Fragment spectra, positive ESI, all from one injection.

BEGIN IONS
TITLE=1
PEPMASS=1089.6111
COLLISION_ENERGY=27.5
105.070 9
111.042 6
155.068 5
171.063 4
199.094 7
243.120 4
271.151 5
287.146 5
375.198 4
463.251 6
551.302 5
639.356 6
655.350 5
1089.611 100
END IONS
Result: Not annotated.

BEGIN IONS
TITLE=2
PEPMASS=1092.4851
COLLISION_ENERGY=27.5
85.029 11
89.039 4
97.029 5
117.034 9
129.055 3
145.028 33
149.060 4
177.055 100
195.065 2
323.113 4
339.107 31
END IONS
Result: Unknown.

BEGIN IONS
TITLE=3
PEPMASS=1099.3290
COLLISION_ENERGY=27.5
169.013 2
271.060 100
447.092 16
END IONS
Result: Unknown.

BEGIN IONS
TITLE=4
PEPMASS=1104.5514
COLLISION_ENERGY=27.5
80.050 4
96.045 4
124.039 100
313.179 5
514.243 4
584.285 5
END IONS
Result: Not annotated.

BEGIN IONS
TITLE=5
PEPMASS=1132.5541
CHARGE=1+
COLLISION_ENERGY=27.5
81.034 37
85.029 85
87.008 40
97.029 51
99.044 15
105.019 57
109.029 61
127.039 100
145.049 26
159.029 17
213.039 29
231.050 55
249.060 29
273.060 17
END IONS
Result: Likely formula C54H82O24 ([M+NH4]+, ion C54H86NO24+). Class: Prenol lipids.
Annotated peaks: 81.034 C5H5O+; 85.029 C4H5O2+; 87.008 C3H3O3+; 97.029 C5H5O2+; 99.044 C5H7O2+; 105.019 C3H5O4+; 109.029 C6H5O2+; 127.039 C6H7O3+; 145.049 C6H9O4+; 159.029 C6H7O5+; 213.039 C9H9O6+; 231.050 C9H11O7+; 249.060 C9H13O8+; 273.060 C11H13O8+

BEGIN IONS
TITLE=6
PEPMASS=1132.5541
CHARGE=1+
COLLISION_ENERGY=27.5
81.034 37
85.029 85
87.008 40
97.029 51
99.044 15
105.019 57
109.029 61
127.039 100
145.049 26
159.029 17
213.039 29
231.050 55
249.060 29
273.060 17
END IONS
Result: Likely formula C54H82O24 ([M+NH4]+, ion C54H86NO24+).
Annotated peaks: 81.034 C5H5O+; 85.029 C4H5O2+; 87.008 C3H3O3+; 97.029 C5H5O2+; 99.044 C5H7O2+; 105.019 C3H5O4+; 109.029 C6H5O2+; 127.039 C6H7O3+; 145.049 C6H9O4+; 159.029 C6H7O5+; 213.039 C9H9O6+; 231.050 C9H11O7+; 249.060 C9H13O8+; 273.060 C11H13O8+

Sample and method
Source given for the study: Scutellaria barbata
Mass spectrometer: Q Exactive
Study: Reference metabolome of Scutellaria barbata, several tissues, redundant spectra removed
